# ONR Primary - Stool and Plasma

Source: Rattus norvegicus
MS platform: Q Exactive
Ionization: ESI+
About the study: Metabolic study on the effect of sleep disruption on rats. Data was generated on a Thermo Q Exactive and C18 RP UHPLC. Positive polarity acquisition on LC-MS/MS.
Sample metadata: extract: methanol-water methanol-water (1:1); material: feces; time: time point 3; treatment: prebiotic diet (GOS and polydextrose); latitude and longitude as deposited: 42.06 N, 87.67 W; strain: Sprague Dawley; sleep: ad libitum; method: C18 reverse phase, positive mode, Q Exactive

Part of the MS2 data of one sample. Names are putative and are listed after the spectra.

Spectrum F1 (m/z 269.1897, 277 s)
69.071 / 5 C5H9+, 81.071 / 7 C6H9+, 95.086 / 11 C7H11+, 129.070 / 6 C10H9+, 143.085 / 7 C11H11+, 169.100 / 5, 175.112 / 15 C12H15O+ (loss of C7H10), 181.102 / 7 C14H13+ (loss of C5H12O)
183.117 / 8 C14H15+ (loss of C5H10O), 189.127 / 8 C13H17O+ (loss of C6H8), 195.117 / 59 C15H15+ (loss of C4H10O), 209.133 / 14 C16H17+ (loss of C3H8O), 213.127 / 14 C15H17O+ (loss of C4H8), 223.148 / 12 C17H19+ (loss of C2H6O), 227.142 / 5, 251.180 / 63 C19H23+ (loss of H2O)
252.183 / 11, 269.190 / 100 C19H25O+ precursor
Spectrum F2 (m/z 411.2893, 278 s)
69.071 / 9 C5H9+, 81.071 / 11 C6H9+, 95.086 / 16 C7H11+, 107.086 / 13 C8H11+, 113.097 / 17 C7H13O+, 143.086 / 9 C11H11+, 145.101 / 13 C11H13+, 147.117 / 9 C11H15+
157.101 / 13 C12H13+, 159.117 / 19 C12H15+, 197.132 / 13 C15H17+, 199.147 / 11, 211.148 / 17 C16H19+, 253.195 / 14, 293.230 / 9, 365.285 / 15 C26H37O+ (loss of CH2O2)
393.279 / 9 C27H37O2+ (loss of H2O), 411.289 / 100 C27H39O3+ precursor
Spectrum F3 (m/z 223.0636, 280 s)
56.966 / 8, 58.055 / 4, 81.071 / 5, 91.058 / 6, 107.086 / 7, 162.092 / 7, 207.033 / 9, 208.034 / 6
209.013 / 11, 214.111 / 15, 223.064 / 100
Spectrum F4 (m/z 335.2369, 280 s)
81.071 / 4 C6H9+, 93.070 / 4 C7H9+, 95.086 / 4 C7H11+, 105.070 / 4 C8H9+, 107.086 / 5 C8H11+, 109.102 / 4 C8H13+, 143.086 / 3 C11H11+, 145.101 / 7 C11H13+
147.117 / 3 C11H15+, 157.101 / 6 C12H13+, 159.117 / 11 C12H15+, 173.133 / 3 C13H17+, 211.148 / 4 C16H19+, 227.144 / 4 C16H19O+, 239.143 / 5 C17H19O+ (loss of C7H12), 279.174 / 7 C20H23O+ (loss of C4H8)
317.227 / 12 C24H29+ (loss of H2O), 335.237 / 100 C24H31O+ precursor
Spectrum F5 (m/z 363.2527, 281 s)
81.071 / 13 C6H9+, 105.070 / 18 C8H9+, 121.101 / 13 C9H13+, 133.102 / 20 C10H13+, 145.101 / 15 C11H13+, 147.117 / 16 C11H15+, 159.117 / 46 C12H15+, 161.132 / 19 C12H17+
173.133 / 12 C13H17+, 253.195 / 48, 271.205 / 34, 281.227 / 16 C21H29+ (loss of CH6O4), 299.237 / 16, 309.221 / 23 C22H29O+ (loss of 3 H2O), 327.232 / 100 C22H31O2+ (loss of 2 H2O), 328.236 / 14
345.243 / 66 C22H33O3+ (loss of H2O), 363.254 / 15 C22H35O4+ precursor
Spectrum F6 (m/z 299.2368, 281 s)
81.071 / 9 C6H9+, 93.070 / 8 C7H9+, 95.086 / 17 C7H11+, 105.070 / 8 C8H9+, 109.101 / 9 C8H13+, 119.086 / 9 C9H11+, 121.102 / 25 C9H13+, 149.133 / 8 C11H17+
157.101 / 8 C12H13+, 159.117 / 11 C12H15+, 185.133 / 10 C14H17+, 187.149 / 8 C14H19+, 225.164 / 9 C17H21+ (loss of C4H10O), 229.195 / 11 C17H25+ (loss of C4H6O), 241.195 / 11 C18H25+ (loss of C3H6O), 253.195 / 8 C19H25+ (loss of C2H6O)
281.226 / 40 C21H29+ (loss of H2O), 299.237 / 100 C21H31O+ precursor
Spectrum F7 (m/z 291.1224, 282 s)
69.071 / 17 C5H9+, 97.065 / 24 C6H9O+, 149.060 / 12 C9H9O2+, 151.075 / 5 C9H11O2+, 177.055 / 33 C10H9O3+, 179.034 / 9 C9H7O4+, 195.065 / 100 C10H11O4+ (loss of C6H8O), 196.069 / 6
203.107 / 6 C13H15O2+ (loss of C3H4O3), 205.122 / 8 C13H17O2+ (loss of C3H2O3), 217.122 / 6 C14H17O2+ (loss of C2H2O3), 227.107 / 9 C15H15O2+ (loss of CH2O2 + H2O), 229.123 / 6 C15H17O2+ (loss of CH2O3), 245.117 / 17 C15H17O3+ (loss of CH2O2), 273.113 / 17 C16H17O4+ (loss of H2O), 291.124 / 29 C16H19O5+ precursor
Spectrum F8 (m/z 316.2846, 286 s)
55.055 / 6 C4H7+, 56.051 / 4 C3H6N+, 67.055 / 6 C5H7+, 69.071 / 12 C5H9+, 81.071 / 9 C6H9+, 83.086 / 11 C6H11+, 95.086 / 8 C7H11+, 97.102 / 8 C7H13+
109.102 / 7 C8H13+, 252.269 / 100 C17H34N+ (loss of CH2O2 + H2O), 253.273 / 12, 270.279 / 83 C17H36NO+ (loss of CH2O2), 271.283 / 9, 298.273 / 26, 316.284 / 31 C18H38NO3+ precursor
Spectrum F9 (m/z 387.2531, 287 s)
81.071 / 5 C6H9+, 93.070 / 5 C7H9+, 95.086 / 11 C7H11+, 119.086 / 5 C9H11+, 133.101 / 6 C10H13+, 145.101 / 5 C11H13+, 147.117 / 5 C11H15+, 173.096 / 37 C12H13O+
175.112 / 13 C12H15O+, 187.112 / 5 C13H15O+, 191.107 / 14 C12H15O2+, 201.128 / 6 C14H17O+, 227.142 / 5, 315.195 / 5, 351.232 / 15 C24H31O2+ (loss of 2 H2O), 369.243 / 100 C24H33O3+ (loss of H2O)
370.247 / 11, 387.253 / 38 C24H35O4+ precursor
Spectrum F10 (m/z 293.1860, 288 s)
55.055 / 5 C4H7+, 107.074 / 5, 108.081 / 36 C7H10N+, 115.955 / 6, 137.060 / 9 C8H9O2+, 150.092 / 21 C9H12NO+, 151.112 / 8 C10H15O+, 168.102 / 100 C9H14NO2+
180.038 / 10
Spectrum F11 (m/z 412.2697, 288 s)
67.055 / 5 C5H7+, 81.070 / 13 C6H9+, 93.071 / 9 C7H9+, 95.086 / 13 C7H11+, 107.086 / 9 C8H11+, 109.102 / 10 C8H13+, 121.102 / 8 C9H13+, 123.117 / 7 C9H15+
131.086 / 6 C10H11+, 147.117 / 7 C11H15+, 157.101 / 8 C12H13+, 159.117 / 6 C12H15+, 247.204 / 9, 276.233 / 25 C18H30NO+, 282.243 / 15 C17H32NO2+, 294.243 / 100 C18H32NO2+
295.246 / 10, 364.250 / 15 C21H34NO4+ (loss of CH4O2)
Spectrum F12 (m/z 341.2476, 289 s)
81.071 / 17 C6H9+, 93.071 / 11 C7H9+, 95.086 / 20 C7H11+, 105.070 / 17 C8H9+, 107.086 / 15 C8H11+, 109.102 / 11 C8H13+, 131.086 / 23 C10H11+, 133.101 / 12 C10H13+
135.117 / 15 C10H15+, 145.102 / 33 C11H13+, 147.117 / 16 C11H15+, 159.117 / 16 C12H15+, 161.132 / 15 C12H17+, 185.132 / 14 C14H17+, 199.148 / 19 C15H19+, 213.165 / 11 C16H21+
323.237 / 19 C23H31O+ (loss of H2O), 341.247 / 100 C23H33O2+ precursor

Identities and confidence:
F1 (269.1897): The ion is C19H25O+.
F2 (411.2893): The ion is C27H39O3+.
F3 (223.0636): No confident match or formula.
F4 (335.2369): The ion is C24H31O+. May be an in-source fragment.
F5 (363.2527): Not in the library, but it fragments like Digitoxigenin (CC12CCC(O)CC1CCC1C2CCC2(C)C(C3=CC(=O)OC3)CCC12O) offset by -12.0000 = -C. Ion C22H35O4+, neutral C22H34O4. The link is tentative.
F6 (299.2368): The ion is C21H31O+. Class: Steroids and steroid derivatives.
Structure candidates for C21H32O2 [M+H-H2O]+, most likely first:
5beta-pregnan-3,20-dione, CC(=O)C1CCC2C3CCC4CC(=O)CCC4(C)C3CCC12C: 15%
C=C1CCC2C3CCC4CC(C)(O)CCC4(C=O)C3CCC12C: 4%
none of these: 81%
F7 (291.1224): C16H19O5+; most likely C16H18O5 as [M+H]+. No structure assigned.
F8 (316.2846): C18H38NO3+; most likely C18H37NO3 as [M+H]+. No structure assigned.
Structure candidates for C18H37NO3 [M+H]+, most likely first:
2-amino-3-hydroxyoctadecanoic acid, CCCCCCCCCCCCCCCC(O)C(N)C(=O)O: 30%
2-amino-18-hydroxyoctadecanoic acid, NC(CCCCCCCCCCCCCCCCO)C(=O)O: 11%
2-amino-12-hydroxyoctadecanoic acid, CCCCCCC(O)CCCCCCCCCC(N)C(=O)O: 6%
none of these: 53%
F9 (387.2531): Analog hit: Muricholic acid | CC(CCC(=O)O)C1CCC2C3C(O)C(O)C4CC(O)CCC4(C)C3CCC12C | [M+H-2H2O]+ | delta +13.9793 | +O -H2. That gives C24H35O4+. Likely change: CH2 oxidized to a carbonyl. The scaffold is a hypothesis.
F10 (293.1860): The ion is C16H25N2O3+.
F11 (412.2697): The ion is C22H38NO6+.
F12 (341.2476): The ion is C23H33O2+.
